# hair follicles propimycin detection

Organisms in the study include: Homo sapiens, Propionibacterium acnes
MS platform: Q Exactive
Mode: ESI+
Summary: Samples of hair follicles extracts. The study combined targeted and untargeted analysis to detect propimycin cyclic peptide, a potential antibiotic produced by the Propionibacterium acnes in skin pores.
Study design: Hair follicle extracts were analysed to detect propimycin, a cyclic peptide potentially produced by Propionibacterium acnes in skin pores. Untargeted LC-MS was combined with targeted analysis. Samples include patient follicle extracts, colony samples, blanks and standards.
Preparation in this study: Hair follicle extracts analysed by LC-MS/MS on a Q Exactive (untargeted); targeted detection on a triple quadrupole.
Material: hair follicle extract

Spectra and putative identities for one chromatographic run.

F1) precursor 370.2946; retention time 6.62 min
(85.1013,19) (C6H13+) | (89.0597,39) | (93.0699,10) (C7H9+) | (120.0575,8) | (121.0648,78) (C8H9O+) |
(122.0681,9) | (133.0859,22) | (139.0754,9) (C8H11O2+) | (165.0911,54) (C10H13O2+) | (166.0945,8) |
(227.1279,100) (C12H19O4+) | (228.1311,15) | (328.0813,8) | (370.3000,9)
C21H40NO4+; most likely C21H36O4 as [M+NH4]+. No structure assigned. Likely class: Phenol ethers.
Structure candidates for C21H36O4 [M+NH4]+, most likely first: CCCCCCC(C)(C)c1ccc(OCCOCCOCCO)cc1, p=0.29; not listed, p=0.71

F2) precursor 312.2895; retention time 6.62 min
(81.0700,29) (C6H9+) | (83.0856,21) (C6H11+) | (93.0699,11) (C7H9+) | (95.0855,31) (C7H11+) | (97.1012,17) (C7H13+) |
(107.0855,11) (C8H11+) | (109.1012,13) (C8H13+) | (121.1012,21) | (135.0440,9) | (135.1168,15) |
(279.2314,11) | (294.2834,14) | (295.2669,19) | (312.2893,100) (C19H38NO2+ precursor)
Ion formula C19H38NO2+; adduct and structure open.

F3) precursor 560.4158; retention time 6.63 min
(85.1013,28) (C6H13+) | (87.0441,9) (C4H7O2+) | (89.0597,100) | (121.0647,41) (C8H9O+) | (133.0859,77) |
(147.0805,10) (C10H11O+) | (165.0910,30) (C10H13O2+) | (177.1122,21) | (209.1172,15) (C12H17O3+) | (261.2209,28) (C18H29O+) |
(305.2466,34) (C20H33O2+) | (403.2328,23) (C20H35O8+) | (543.3890,23) (C30H55O8+) | (544.3930,9)
C30H58NO8+; most likely C30H54O8 as [M+NH4]+. No structure assigned.

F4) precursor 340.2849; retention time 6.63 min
(81.0700,47) (C6H9+) | (85.1012,80) (C6H13+) | (86.0965,42) | (93.0699,28) (C7H9+) | (95.0855,54) (C7H11+) |
(113.0960,100) (C7H13O+) | (132.1018,35) | (135.1167,30) | (159.1169,48) (C12H15+) | (175.1482,30) (C13H19+) |
(281.2469,37) (C18H33O2+) | (287.2362,34) (C20H31O+) | (296.2941,40) (C19H38NO+) | (305.2467,83) (C20H33O2+)
Ion formula C20H38NO3+; adduct and structure open.

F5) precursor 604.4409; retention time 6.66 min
(85.1013,31) (C6H13+) | (87.0441,16) (C4H7O2+) | (89.0598,100) | (95.0856,13) (C7H11+) | (121.0647,26) (C8H9O+) |
(133.0859,68) | (147.0803,9) (C10H11O+) | (165.0911,21) (C10H13O2+) | (177.1123,21) | (209.1173,10) (C12H17O3+) |
(261.2212,23) (C18H29O+) | (305.2469,38) (C20H33O2+) | (447.2589,11) (C22H39O9+) | (587.4138,15) (C32H59O9+)
C32H62NO9+; most likely C32H58O9 as [M+NH4]+. No structure assigned.

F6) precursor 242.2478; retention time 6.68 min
(81.0700,1) (C6H9+) | (83.0856,1) (C6H11+) | (85.1012,1) (C6H13+) | (88.0757,7) (C4H10NO+) | (95.0854,1) (C7H11+) |
(97.1011,1) (C7H13+) | (100.0757,1) (C5H10NO+) | (102.0913,5) (C5H12NO+) | (116.1069,2) (C6H14NO+) | (130.1224,1) (C7H16NO+) |
(169.1011,1) | (183.1164,1) | (225.1640,2) | (242.2478,100) (C15H32NO+ precursor)
C15H32NO+; most likely C15H31NO as [M+H]+. No structure assigned.
Structure candidates for C15H31NO [M+H]+, most likely first: Pentadecanamide, CCCCCCCCCCCCCCC(N)=O, p=0.45; not listed, p=0.55

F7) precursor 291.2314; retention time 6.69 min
(81.0700,44) (C6H9+) | (89.0597,23) | (93.0699,38) (C7H9+) | (95.0855,41) (C7H11+) | (107.0703,32) |
(107.0855,25) (C8H11+) | (109.1012,31) (C8H13+) | (121.1011,50) | (135.1167,47) | (149.1325,33) |
(161.1325,30) (C12H17+) | (163.1480,24) (C12H19+) | (177.1275,25) (C12H17O+) | (291.2314,100) (C19H31O2+ precursor)
Ion formula C19H31O2+; adduct and structure open.

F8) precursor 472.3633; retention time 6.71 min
(85.1013,23) (C6H13+) | (89.0597,71) | (119.0855,100) (C9H11+) | (120.0888,17) | (121.0647,68) (C8H9O+) |
(133.0859,60) | (165.0910,46) (C10H13O2+) | (209.1172,22) (C12H17O3+) | (261.2211,12) | (305.2466,14) |
(315.1798,97) (C16H27O6+) | (316.1832,22) | (455.3357,20) (C26H47O6+) | (472.3683,18) (C26H50NO6+ precursor)
C26H50NO6+; most likely C26H46O6 as [M+NH4]+. No structure assigned. Likely class: Benzene and substituted derivatives.
Structure candidates for C26H46O6 [M+NH4]+, most likely first: CCCCCCCC(C)(C)c1ccc(OCCOCCOCCOCCOCCO)cc1 (in silico), p=0.07; CCCCCCCCCCc1ccc(OCCOCCOCCOCCOCCO)cc1 (in silico), p=0.06; not listed, p=0.87

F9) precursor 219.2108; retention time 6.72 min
(79.0544,20) (C6H7+) | (81.0700,34) (C6H9+) | (93.0699,27) (C7H9+) | (95.0855,29) (C7H11+) | (107.0855,36) (C8H11+) |
(109.1012,15) (C8H13+) | (121.1011,100) | (122.1044,11) | (123.1167,15) | (135.1167,64) |
(137.1326,11) (C10H17+) | (149.1325,24) | (163.1482,13) (C12H19+) | (219.2106,95) (C16H27+ precursor)
Ion formula C16H27+; adduct and structure open. Possibly formed in the source.

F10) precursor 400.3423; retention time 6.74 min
(85.0285,100) (C4H5O2+) | (86.0318,5) | (144.1019,3) | (283.2624,3) | (341.2686,7) (C20H37O4+) |
(400.3423,53) (C23H46NO4+ precursor)
Ion formula C23H46NO4+; adduct and structure open.

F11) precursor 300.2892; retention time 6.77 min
(81.0700,23) (C6H9+) | (83.0856,16) (C6H11+) | (85.1013,22) (C6H13+) | (95.0855,34) (C7H11+) | (97.1012,12) (C7H13+) |
(109.1012,19) (C8H13+) | (111.1168,6) (C8H15+) | (123.1167,8) | (155.1429,7) (C10H19O+) | (239.2371,4) (C16H31O+) |
(282.2786,23) (C18H36NO+) | (283.2619,69) (C18H35O2+) | (284.2658,18) | (300.2890,100) (C18H38NO2+ precursor)
Ion formula C18H38NO2+; adduct and structure open. Likely class: Organonitrogen compounds.

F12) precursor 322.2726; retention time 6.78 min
(81.0701,5) (C6H9+) | (83.0858,2) (C6H11+) | (93.0699,2) (C7H9+) | (95.0856,3) (C7H11+) | (107.0856,2) (C8H11+) |
(109.1013,2) (C8H13+) | (121.1012,2) | (135.1168,1) | (141.1275,3) (C9H17O+) | (147.1168,1) (C11H15+) |
(193.1586,1) (C13H21O+) | (287.2365,1) (C20H31O+) | (305.2465,4) (C20H33O2+) | (322.2722,100) (C20H36NO2+ precursor)
Ion formula C20H36NO2+; adduct and structure open.

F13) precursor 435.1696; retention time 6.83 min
(82.9894,13) (H4O3P+) | (83.0493,18) (C5H7O+) | (117.0100,55) | (135.0205,7) (C4H8O3P+) | (147.0206,17) (C5H8O3P+) |
(159.0206,6) (C6H8O3P+) | (165.0312,61) (C5H10O4P+) | (183.0418,65) | (184.0452,4) | (229.0026,100) (C5H11O6P2+) |
(230.0061,6) | (303.1200,5) | (379.1075,4) (C15H25O7P2+) | (435.1696,5) (C19H33O7P2+ precursor)
C19H33O7P2+; most likely C19H32O7P2 as [M+H]+. No structure assigned. Likely class: Benzene and substituted derivatives.
Structure candidates for C19H32O7P2 [M+H]+, most likely first: CC(C)(C)c1ccc(OP2OCC(CO)(COP(O)O)CO2)c(C(C)(C)C)c1 (in silico), p=0.20; not listed, p=0.80

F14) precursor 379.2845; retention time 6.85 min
(81.0701,58) (C6H9+) | (95.0856,88) (C7H11+) | (107.0855,37) (C8H11+) | (109.1012,79) (C8H13+) | (119.0856,74) (C9H11+) |
(121.1012,44) | (135.1168,59) | (149.1325,45) | (163.1482,44) (C12H19+) | (203.1796,43) (C15H23+) |
(259.2418,100) (C19H31+) | (269.2262,45) (C20H29+) | (287.2365,82) (C20H31O+) | (379.2827,42) (C23H39O4+ precursor)
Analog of MG 18:3; mass difference +26.0157, +C2H2. Ion C23H39O4+, neutral C23H38O4. Likely change: C2H2 more (two carbons and a double bond). The scaffold is a hypothesis.

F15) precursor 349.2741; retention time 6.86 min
(81.0700,87) (C6H9+) | (83.0857,58) (C6H11+) | (85.1013,60) (C6H13+) | (91.0542,57) (C7H7+) | (93.0699,76) (C7H9+) |
(95.0855,87) (C7H11+) | (105.0699,75) (C8H9+) | (107.0855,65) (C8H11+) | (113.0961,56) (C7H13O+) | (119.0855,87) (C9H11+) |
(121.1012,70) | (131.0855,66) (C10H11+) | (185.1325,100) (C14H17+) | (331.2629,79) (C22H35O2+)
C22H37O3+; most likely C22H36O3 as [M+H]+. No structure assigned.

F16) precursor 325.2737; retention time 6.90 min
(81.0700,63) (C6H9+) | (85.1013,51) (C6H13+) | (95.0855,81) (C7H11+) | (109.1012,46) (C8H13+) | (113.0961,52) (C7H13O+) |
(119.0855,55) (C9H11+) | (121.1012,27) | (147.1169,27) (C11H15+) | (161.1326,37) (C12H17+) | (179.1431,32) (C12H19O+) |
(271.2418,27) (C20H31+) | (289.2520,38) (C20H33O+) | (307.2625,100) (C20H35O2+) | (308.2657,29)
Ion formula C20H37O3+; adduct and structure open.

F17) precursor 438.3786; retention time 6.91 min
(85.0285,4) (C4H5O2+) | (89.0598,100) | (90.0630,5) | (133.0860,75) | (134.0893,5) |
(151.0966,7) (C6H15O4+) | (177.1122,11) | (195.1227,6) (C8H19O5+) | (239.1490,83) (C10H23O6+) | (240.1522,11)
C23H52NO6+; most likely C23H48O6 as [M+NH4]+. No structure assigned. Likely class: Organooxygen compounds.
Structure candidates for C23H48O6 [M+NH4]+, most likely first: 2-[2-[2-[2-(2-tridecoxyethoxy)ethoxy]ethoxy]ethoxy]ethanol, CCCCCCCCCCCCCOCCOCCOCCOCCOCCO, p=0.13; CCCCCCCCCCCC(C)OCCOCCOCCOCCOCCO (in silico), p=0.08; CCCCCCCC(CCCCC)OCCOCCOCCOCCOCCO, p=0.03; not listed, p=0.76

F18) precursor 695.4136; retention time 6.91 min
(109.0260,1) (C4H6NaO2+) | (167.0683,1) (C7H12NaO3+) | (183.0627,2) (C7H12NaO4+) | (219.1743,1) (C15H23O+) | (301.1768,4) (C17H26NaO3+) |
(343.2223,1) | (357.2038,2) (C20H30NaO4+) | (371.2608,1) | (417.2251,6) | (418.2282,2) |
(443.2404,12) | (444.2443,4) | (639.3497,2) (C35H52NaO9+) | (695.4134,100) (C39H60NaO9+ precursor)
C39H60NaO9+; most likely C39H60O9 as [M+Na]+. No structure assigned.

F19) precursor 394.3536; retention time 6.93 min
(89.0598,81) | (90.0630,4) | (107.0703,9) (C4H11O3+) | (133.0859,46) | (134.0892,3) |
(151.0966,8) (C6H15O4+) | (177.1122,9) | (184.0734,5) | (195.1227,100) (C8H19O5+) | (196.1262,11) |
(265.0492,4) | (322.3102,3) | (373.1391,3)
C21H48NO5+; most likely C21H44O5 as [M+NH4]+. No structure assigned. Likely class: Organooxygen compounds.
Structure candidates for C21H44O5 [M+NH4]+, most likely first: 2-[2-[2-(2-tridecoxyethoxy)ethoxy]ethoxy]ethanol, CCCCCCCCCCCCCOCCOCCOCCOCCO, p=0.13; 2-[2-[2-(2-tridecan-7-yloxyethoxy)ethoxy]ethoxy]ethanol, CCCCCCC(CCCCCC)OCCOCCOCCOCCO, p=0.06; CCCCCCCCCCCC(C)OCCOCCOCCOCCO (in silico), p=0.04; not listed, p=0.77

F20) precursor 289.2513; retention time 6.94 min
(81.0701,20) (C6H9+) | (95.0856,25) (C7H11+) | (107.0856,17) (C8H11+) | (109.1013,23) (C8H13+) | (121.1012,21) |
(123.1169,14) | (135.1169,18) | (149.1326,18) | (163.1483,18) (C12H19+) | (177.1639,22) (C13H21+) |
(191.1795,31) (C14H23+) | (271.2419,50) (C20H31+) | (272.2453,14) | (289.2522,100) (C20H33O+ precursor)
Ion formula C20H33O+; adduct and structure open. Possibly formed in the source. Possibly an in-source product of F16.

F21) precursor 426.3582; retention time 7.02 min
(85.0286,100) (C4H5O2+) | (86.0318,4) | (95.0855,3) | (144.1020,4) | (325.2050,3) |
(367.2851,3) | (426.3582,54) (C25H48NO4+ precursor)
Ion formula C25H48NO4+; adduct and structure open.

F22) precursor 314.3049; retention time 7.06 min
(76.0759,8) (C3H10NO+) | (81.0701,19) (C6H9+) | (83.0857,14) (C6H11+) | (85.1013,27) (C6H13+) | (95.0856,27) (C7H11+) |
(97.1012,10) (C7H13+) | (109.1012,16) (C8H13+) | (111.1170,4) (C8H15+) | (123.1167,7) | (137.1325,3) (C10H17+) |
(296.2943,19) (C19H38NO+) | (297.2833,53) | (298.2811,14) | (314.3048,100) (C19H40NO2+ precursor)
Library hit: Heptadecanoyl Ethanolamide; C19H39NO2; [M+H]+; C(CO)NC(=O)CCCCCCCCCCCCCCCC. The spectrum does not place double bonds or branches. Compound class: Organic nitrogen compounds > Organonitrogen compounds.

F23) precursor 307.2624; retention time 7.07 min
(81.0701,69) (C6H9+) | (83.0857,21) (C6H11+) | (85.1013,38) | (93.0699,30) (C7H9+) | (95.0856,78) (C7H11+) |
(97.1012,16) (C7H13+) | (107.0703,13) | (107.0856,24) (C8H11+) | (109.1012,27) (C8H13+) | (121.1013,21) |
(135.1168,100) | (137.0962,19) (C9H13O+) | (137.1325,16) (C10H17+) | (155.1431,71)
[M+H]+ of C20H34O2. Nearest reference: FA 20:3; the fit is partial.

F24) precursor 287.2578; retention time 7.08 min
(81.0701,50) (C6H9+) | (83.0857,54) (C6H11+) | (95.0856,47) (C7H11+) | (97.1012,50) (C7H13+) | (107.0855,30) (C8H11+) |
(109.1012,30) (C8H13+) | (121.1012,58) | (123.1168,27) | (135.1168,69) | (149.1326,47) |
(163.1481,28) | (219.2109,100) (C16H27+) | (220.2143,25) | (237.2213,65) (C16H29O+)
C17H35O3+; most likely C17H34O3 as [M+H]+. No structure assigned. Likely class: Fatty Acyls.

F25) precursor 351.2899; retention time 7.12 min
(79.0545,33) (C6H7+) | (81.0701,88) (C6H9+) | (83.0857,30) (C6H11+) | (85.1013,75) (C6H13+) | (93.0700,58) (C7H9+) |
(95.0856,100) (C7H11+) | (107.0856,53) (C8H11+) | (109.1013,42) (C8H13+) | (113.0962,76) (C7H13O+) | (121.1013,83) |
(135.1169,60) | (187.1483,59) (C14H19+) | (315.2681,33) (C22H35O+) | (333.2787,90) (C22H37O2+)
Ion formula C22H39O3+; adduct and structure open.

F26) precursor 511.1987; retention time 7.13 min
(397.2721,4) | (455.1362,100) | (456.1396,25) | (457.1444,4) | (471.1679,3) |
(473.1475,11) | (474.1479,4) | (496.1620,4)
Unassigned.

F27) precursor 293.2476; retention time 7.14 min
(79.0544,36) (C6H7+) | (81.0701,53) (C6H9+) | (93.0699,99) (C7H9+) | (95.0856,58) (C7H11+) | (107.0856,98) (C8H11+) |
(109.1012,35) (C8H13+) | (121.1012,69) | (131.0856,40) (C10H11+) | (135.0805,66) (C9H11O+) | (135.1169,39) |
(149.0962,98) (C10H13O+) | (219.2110,89) (C16H27+) | (243.2107,51) (C18H27+) | (261.2211,100) (C18H29O+)
Ion formula C19H33O2+; adduct and structure open.

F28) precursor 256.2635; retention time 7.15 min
(81.0701,1) (C6H9+) | (83.0857,2) (C6H11+) | (85.1013,1) (C6H13+) | (88.0758,11) (C4H10NO+) | (95.0855,2) (C7H11+) |
(97.1013,2) (C7H13+) | (102.0914,7) (C5H12NO+) | (107.0856,1) (C8H11+) | (109.1013,1) (C8H13+) | (116.1071,2) (C6H14NO+) |
(121.1012,1) | (135.1169,1) | (149.1328,1) | (256.2635,100) (C16H34NO+ precursor)
Tentative: Palmitamide (C16H33NO, [M+H]+), CCCCCCCCCCCCCCCC(N)=O, or a close isomer. Branching and double-bond position are not determined by this spectrum.

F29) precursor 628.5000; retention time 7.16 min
(87.0442,5) (C4H7O2+) | (89.0598,100) (C4H9O2+) | (90.0631,4) | (133.0860,74) (C6H13O3+) | (134.0893,6) |
(177.1123,22) (C8H17O4+) | (221.1388,3) | (415.2541,22) (C18H39O10+) | (416.2574,6)
C32H70NO10+; most likely C32H66O10 as [M+NH4]+. No structure assigned. Likely class: Organooxygen compounds.
Structure candidates for C32H66O10 [M+NH4]+, most likely first: CCCCCCCCCCCCCCOCCOCCOCCOCCOCCOCCOCCOCCOCCO, p=0.50; not listed, p=0.50

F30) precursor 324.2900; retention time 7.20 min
(75.0636,10) | (79.0544,10) (C6H7+) | (81.0701,30) (C6H9+) | (83.0856,21) (C6H11+) | (88.0758,100) (C4H10NO+) |
(93.0699,15) (C7H9+) | (95.0855,33) (C7H11+) | (97.1012,17) (C7H13+) | (107.0855,17) (C8H11+) | (109.1012,18) (C8H13+) |
(121.1012,42) | (135.1168,33) | (149.1326,13) | (324.2895,40) (C20H38NO2+ precursor)
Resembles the [M+H]+ spectrum of FA 16:1 amide of alanine (m/z 326.2690); the precursor differs by +CH2 -O. Likely C20H37NO2, observed as [M+H]+. The formula is firmer than the structure.

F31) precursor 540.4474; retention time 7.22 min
(81.0701,8) (C6H9+) | (89.0598,100) | (95.0856,10) (C7H11+) | (133.0860,80) | (134.0892,6) |
(177.1122,22) | (228.2323,7) (C14H30NO+) | (256.2634,20) (C16H34NO+) | (266.2840,17) (C18H36N+) | (284.2944,26) (C18H38NO+) |
(327.2012,48) (C14H31O8+) | (328.2047,9) | (522.5246,69) | (523.5278,31)
Ion formula C28H62NO8+; adduct and structure open. Likely class: Organooxygen compounds.

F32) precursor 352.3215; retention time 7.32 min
(75.0636,14) | (81.0701,53) (C6H9+) | (83.0857,32) (C6H11+) | (85.1013,24) (C6H13+) | (95.0856,63) (C7H11+) |
(97.1012,25) (C7H13+) | (100.0758,16) (C5H10NO+) | (109.1012,34) (C8H13+) | (121.1012,14) | (123.1168,18) |
(312.2891,100) (C19H38NO2+) | (313.2926,14) | (334.3122,13) (C22H40NO+) | (352.3217,43) (C22H42NO2+ precursor)
C22H42NO2+; most likely C22H41NO2 as [M+H]+. No structure assigned.

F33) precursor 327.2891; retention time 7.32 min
(81.0701,60) (C6H9+) | (83.0857,54) (C6H11+) | (85.1013,37) (C6H13+) | (95.0856,100) (C7H11+) | (97.1013,60) (C7H13+) |
(107.0855,20) (C8H11+) | (109.1013,53) (C8H13+) | (111.1169,29) (C8H15+) | (121.1012,25) | (123.1168,24) |
(169.1588,27) (C11H21O+) | (273.2575,18) (C20H33+) | (291.2679,18) (C20H35O+) | (327.2893,22) (C20H39O3+ precursor)
Ion formula C20H39O3+; adduct and structure open.
